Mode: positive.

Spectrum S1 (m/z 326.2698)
s (>33%): [121.0650 [C8H9O+] 183.1019 [C10H15O3+]]
m (8-33%): [71.0859 [C5H11+] 85.1015 [C6H13+] 89.0600 95.0493 [C6H7O+] 165.0917 [C10H13O2+] 191.0015 233.9001 261.8947]
w (<8%): [127.1487 [C9H19+] 132.9955 243.8854 285.1154]
Result: Ion C19H36NO3+, likely [M+NH4]+ of C19H32O3; structure open. Confidence 0.95. It comes off at 406 s.
Ranked candidates for C19H32O3 [M+NH4]+: 2-[2-[4-(2-methyloctan-2-yl)phenoxy]ethoxy]ethanol, CCCCCCC(C)(C)c1ccc(OCCOCCO)cc1, p=0.13; 2-[2-[4-(3,6-dimethylheptan-3-yl)phenoxy]ethoxy]ethanol, CCC(C)(CCC(C)C)c1ccc(OCCOCCO)cc1, p=0.05; 2-[2-(4-nonan-2-ylphenoxy)ethoxy]ethanol, CCCCCCCC(C)c1ccc(OCCOCCO)cc1, p=0.04; not listed, p=0.78

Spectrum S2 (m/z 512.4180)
s (>33%): [89.0599 [C4H9O2+] 133.0860 [C6H13O3+]]
m (8-33%): [71.0859 [C5H11+] 85.1014 [C6H13+] 104.1070 177.1124 [C8H17O4+] 256.2636 [C16H34NO+] 283.2635 495.3898 [C26H55O8+ (NH3 lost)]]
w (<8%): [97.1008 [C7H13+] 105.1101 184.0741 257.2477 [C16H33O2+] 327.2012 [C14H31O8+]]
Result: Ion C26H58NO8+, likely [M+NH4]+ of C26H54O8; structure open. Class: Organooxygen compounds. Confidence 0.94. It comes off at 426 s.
Ranked candidates for C26H54O8 [M+NH4]+: Dodecylheptaglycol, CCCCCCCCCCCCOCCOCCOCCOCCOCCOCCOCCO, p=0.30; not listed, p=0.70

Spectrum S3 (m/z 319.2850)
s (>33%): [89.0599]
m (8-33%): [71.0859 [C5H11+] 85.1014 [C6H13+] 133.0860 151.0965 [C6H15O4+]]
w (<8%): [102.9457 150.0588 255.8782]
Result: Level 2: Triethylene Glycol Monododecyl Ether | C18H38O4 | [M+H]+ | C(O)COCCOCCOCCCCCCCCCCCC Chain isomers are possible. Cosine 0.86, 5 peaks. It comes off at 432 s.

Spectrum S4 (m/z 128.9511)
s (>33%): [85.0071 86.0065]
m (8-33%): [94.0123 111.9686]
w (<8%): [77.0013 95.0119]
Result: Unknown. It comes off at 440 s.

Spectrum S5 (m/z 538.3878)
s (>33%): [86.0967 [C5H12N+] 104.1071 [C5H14NO+] 184.0736 [C5H15NO4P+]]
m (8-33%): [125.0000 [C2H6O4P+] 538.3880 [precursor]]
w (<8%): [282.2788 298.9609 520.3781 [C27H55NO6P+ (H2O lost)]]
Result: Fragments are those of a lysophosphatidylcholine. Mass fits LPC 19:0, C27H56NO7P, as [M+H]+. It comes off at 442 s.

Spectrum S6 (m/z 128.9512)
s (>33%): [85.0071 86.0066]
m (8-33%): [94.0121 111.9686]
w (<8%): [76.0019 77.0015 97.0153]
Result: No confident match or formula. It comes off at 473 s.

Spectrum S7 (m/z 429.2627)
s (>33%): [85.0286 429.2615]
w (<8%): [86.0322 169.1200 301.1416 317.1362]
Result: Not annotated. It comes off at 478 s.

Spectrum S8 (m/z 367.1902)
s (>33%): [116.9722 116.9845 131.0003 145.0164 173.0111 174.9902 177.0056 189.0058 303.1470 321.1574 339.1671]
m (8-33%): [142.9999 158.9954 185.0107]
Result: No annotation. It comes off at 479 s.

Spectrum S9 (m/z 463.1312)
s (>33%): [223.0639 225.0432 299.0620 [C16H13NO3S+•]]
m (8-33%): [73.0472 91.0575 [C4H11S+] 167.0556 227.0224 266.9993 283.0307 [C15H9NO3S+•] 285.0098 355.0700 [C19H10F3N2O2+]]
w (<8%): [149.0451 281.0508 297.0827 [C20H10FN2+]]
Result: Ion formula C23H22F3N2O3S+; adduct and structure open. Confidence 0.92. It comes off at 484 s.

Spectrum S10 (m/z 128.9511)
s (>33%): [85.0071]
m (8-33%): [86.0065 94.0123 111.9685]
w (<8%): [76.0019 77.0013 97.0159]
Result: No annotation. It comes off at 491 s.

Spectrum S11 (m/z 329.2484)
s (>33%): [329.2480 [precursor]]
m (8-33%): [81.0702 [C6H9+] 91.0543 [C7H7+] 93.0702 [C7H9+] 95.0857 [C7H11+] 105.0700 [C8H9+] 107.0857 [C8H11+] 119.0855 [C9H11+] 121.1012 [C9H13+] 131.0857 [C10H11+] 133.1009 [C10H13+] 145.1016 [C11H13+] 147.1167 [C11H15+] 311.2380 [C22H31O+ (H2O lost)]]
Result: Ion formula C22H33O2+; adduct and structure open. Class: Fatty Acyls. Confidence 1.00. It comes off at 510 s.

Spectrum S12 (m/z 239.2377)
s (>33%): [71.0859 [C5H11+] 81.0702 [C6H9+] 83.0858 [C6H11+] 85.1015 [C6H13+] 95.0857 [C7H11+] 109.1014 [C8H13+]]
m (8-33%): [97.1013 [C7H13+] 123.1170 [C9H15+] 192.9109 210.9212]
w (<8%): [90.9771 111.1171 [C8H15+] 137.1324 [C10H17+] 239.2368 [precursor]]
Result: Ion formula C16H31O+; adduct and structure open. Class: Fatty Acyls. Confidence 1.00. It comes off at 513 s.

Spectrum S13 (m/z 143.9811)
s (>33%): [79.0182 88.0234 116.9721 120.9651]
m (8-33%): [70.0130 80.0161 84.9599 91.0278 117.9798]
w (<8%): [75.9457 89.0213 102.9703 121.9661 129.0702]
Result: Not annotated. It comes off at 517 s.

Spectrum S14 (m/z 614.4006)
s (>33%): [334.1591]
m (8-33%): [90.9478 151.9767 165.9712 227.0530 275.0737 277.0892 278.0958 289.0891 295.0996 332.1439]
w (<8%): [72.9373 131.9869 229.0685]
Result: Unassigned. It comes off at 533 s.

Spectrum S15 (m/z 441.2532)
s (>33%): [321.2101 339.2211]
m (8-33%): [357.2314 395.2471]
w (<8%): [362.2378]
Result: Unknown. It comes off at 534 s.

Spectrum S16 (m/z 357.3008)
s (>33%): [79.0545 [C6H7+] 81.0702 [C6H9+] 83.0857 [C6H11+] 93.0701 [C7H9+] 95.0856 [C7H11+] 97.1014 [C7H13+] 107.0856 [C8H11+] 109.1014 [C8H13+] 121.1014 [C9H13+] 135.1169 [C10H15+] 247.2423 [C18H31+] 265.2529 [C18H33O+ (C3H8O3 lost)] 339.2894 [C21H39O3+ (H2O lost)]]
m (8-33%): [149.1326 [C11H17+]]
Result: Lipid MG 18:1 (C21H40O4, [M+H]+); chains and positions are not fixed. Confidence 0.94. It comes off at 535 s.

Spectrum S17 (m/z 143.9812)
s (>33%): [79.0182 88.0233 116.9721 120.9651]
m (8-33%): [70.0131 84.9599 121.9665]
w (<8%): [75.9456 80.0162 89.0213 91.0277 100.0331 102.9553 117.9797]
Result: Unknown. It comes off at 538 s.

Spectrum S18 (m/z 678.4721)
s (>33%): [184.0735 [C5H15NO4P+]]
m (8-33%): [86.0966 [C5H12N+] 124.9999 [C2H6O4P+]]
w (<8%): [678.4691 [precursor]]
Result: Ion formula C35H69NO9P+; adduct and structure open. Class: Glycerophospholipids. Confidence 0.98. It comes off at 539 s.

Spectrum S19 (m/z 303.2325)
s (>33%): [247.1697 [C16H23O2+ (C4H8 lost)]]
m (8-33%): [177.0914 [C11H13O2+] 303.2323 [precursor]]
w (<8%): [121.0648]
Result: Ion formula C20H31O2+; adduct and structure open. Confidence 0.99. It comes off at 550 s.

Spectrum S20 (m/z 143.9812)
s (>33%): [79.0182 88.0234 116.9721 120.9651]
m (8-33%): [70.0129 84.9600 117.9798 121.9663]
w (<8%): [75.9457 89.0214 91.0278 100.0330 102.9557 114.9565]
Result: No confident match or formula. It comes off at 567 s.

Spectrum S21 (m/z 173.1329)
s (>33%): [131.0858 [C10H11+ (C3H6 lost)] 173.1328 [precursor]]
m (8-33%): [91.0543 [C7H7+ (C6H10 lost)] 105.0701 [C8H9+ (C5H8 lost)] 117.0700 [C9H9+ (C4H8 lost)] 145.1017 [C11H13+ (C2H4 lost)]]
w (<8%): [93.0699 100.0244 119.0858 [C9H11+ (C4H6 lost)] 122.0186 148.9774 149.9408 150.0144]
Result: Ion formula C13H17+; adduct and structure open. Confidence 0.99. It comes off at 576 s.

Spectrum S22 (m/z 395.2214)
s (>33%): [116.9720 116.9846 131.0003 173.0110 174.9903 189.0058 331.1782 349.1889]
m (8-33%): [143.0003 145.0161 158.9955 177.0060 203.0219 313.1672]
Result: Unknown. It comes off at 579 s.

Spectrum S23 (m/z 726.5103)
s (>33%): [597.4880]
m (8-33%): [79.0546 [C6H7+] 81.0702 [C6H9+] 93.0700 [C7H9+] 95.0859 [C7H11+] 107.0857 [C8H11+] 109.1013 [C8H13+] 121.1017 [C9H13+]]
w (<8%): [119.0860 [C9H11+] 135.1170 [C10H15+] 169.0256 [C4H10O5P+] 326.2633 360.2642 652.0179]
Result: Ion C40H73NO8P+, likely [M+NH4]+ of C40H69O8P; structure open. Class: Glycerophospholipids. Confidence 0.94. It comes off at 580 s.
Ranked candidates for C40H69O8P [M+NH4]+: CCC=CCC=CCC=CCCCCCCCC(=O)OC(COC(=O)CCCCCCCC=CCC=CCCCCC)COP(=O)(O)OC, p=0.30; CCC=CCC=CCC=CCCCCCCCCCC(=O)OC(COC(=O)CCCCCCCC=CCC=CCCC)COP(=O)(O)OC, p=0.04; not listed, p=0.66

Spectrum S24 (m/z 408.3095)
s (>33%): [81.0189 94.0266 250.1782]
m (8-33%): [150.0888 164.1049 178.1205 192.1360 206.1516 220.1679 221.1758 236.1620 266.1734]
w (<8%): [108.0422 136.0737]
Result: No confident match or formula. It comes off at 590 s.

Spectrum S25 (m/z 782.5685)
s (>33%): [86.0967 [C5H12N+] 146.9821 [C2H5NaO4P+] 184.0734 599.5015 [C37H68NaO4+] 723.4922 [C39H73NaO8P+ (C3H9N lost)]]
m (8-33%): [81.0700 [C6H9+] 83.0857 [C6H11+] 95.0856 [C7H11+] 782.5679 [precursor]]
w (<8%): [79.0545 [C6H7+] 97.1010 [C7H13+] 109.1013 [C8H13+] 111.1170 [C8H15+] 130.0834]
Result: Tentative composition C42H82NNaO8P+. Class: Glycerophospholipids. Confidence 0.64. It comes off at 597 s.

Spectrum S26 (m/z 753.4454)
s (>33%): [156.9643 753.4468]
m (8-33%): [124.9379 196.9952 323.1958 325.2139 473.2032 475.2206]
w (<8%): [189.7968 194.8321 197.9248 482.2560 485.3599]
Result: Unknown. It comes off at 599 s.

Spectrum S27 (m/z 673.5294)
s (>33%): [184.0737 [C5H15NO4P+]]
m (8-33%): [86.0967 [C5H12N+] 125.0002 [C2H6O4P+]]
Result: SM 32:2;O2, C37H73N2O6P, [M+H]+; sphingomyelin by its class-specific fragments. Sum composition; the individual chains are not resolved. It comes off at 601 s.

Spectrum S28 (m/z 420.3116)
s (>33%): [136.0395 [C7H6NO2+] 420.3114 [precursor]]
m (8-33%): [71.0860 [C5H11+] 108.0445 [C6H6NO+] 154.0498 [C7H8NO3+]]
w (<8%): [80.0498 [C5H6N+] 81.0702 [C6H9+] 85.1012 [C6H13+] 95.0857 [C7H11+] 109.1013 [C8H13+] 221.9252 225.8781 376.1967 402.3034]
Result: Ion formula C25H42NO4+; adduct and structure open. Class: Benzene and substituted derivatives. Confidence 1.00. It comes off at 641 s.

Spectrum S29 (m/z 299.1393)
s (>33%): [299.1393 [precursor]]
m (8-33%): [211.1230 [C14H15N2+ (C3H4O3 lost)] 225.1025 [C14H13N2O+ (C3H6O2 lost)] 239.1182 [C15H15N2O+ (C2H4O2 lost)] 240.1258 [C15H16N2O+•] 271.1440 [C16H19N2O2+ (CO lost)]]
w (<8%): [90.9765 100.1156 112.8660 154.8753 197.1074 [C13H13N2+] 212.1312 [C14H16N2+•] 257.1281 [C15H17N2O2+ (C2H2O lost)] 257.2673]
Result: Ion C17H19N2O3+, likely [M+H]+ of C17H18N2O3; structure open. Confidence 0.72. It comes off at 659 s.

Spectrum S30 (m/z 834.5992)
s (>33%): [184.0736 [C5H15NO4P+]]
m (8-33%): [86.0965 [C5H12N+] 125.0000 [C2H6O4P+] 236.2387 264.2690 [C18H34N+] 492.4787 [C32H62NO2+]]
w (<8%): [152.1630 297.7575 586.3126]
Result: Level 3: PC 40:6 | C48H84NO8P | [M+H]+. Sum composition; the individual chains are not resolved. It comes off at 666 s.

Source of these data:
Listed for the study as a whole: Homo sapiens, Solanum lycopersicum
MS platform: Q Exactive
Sample: method: C18-RTshift chromatography, positive mode, Q Exactive; material: human serum (NIST SRM 1950); group: mixture percent fecal 1_fecal 2_tomato_serum: 0_0_0_100; extract: 70/30 methanol/water, SPE
Dataset: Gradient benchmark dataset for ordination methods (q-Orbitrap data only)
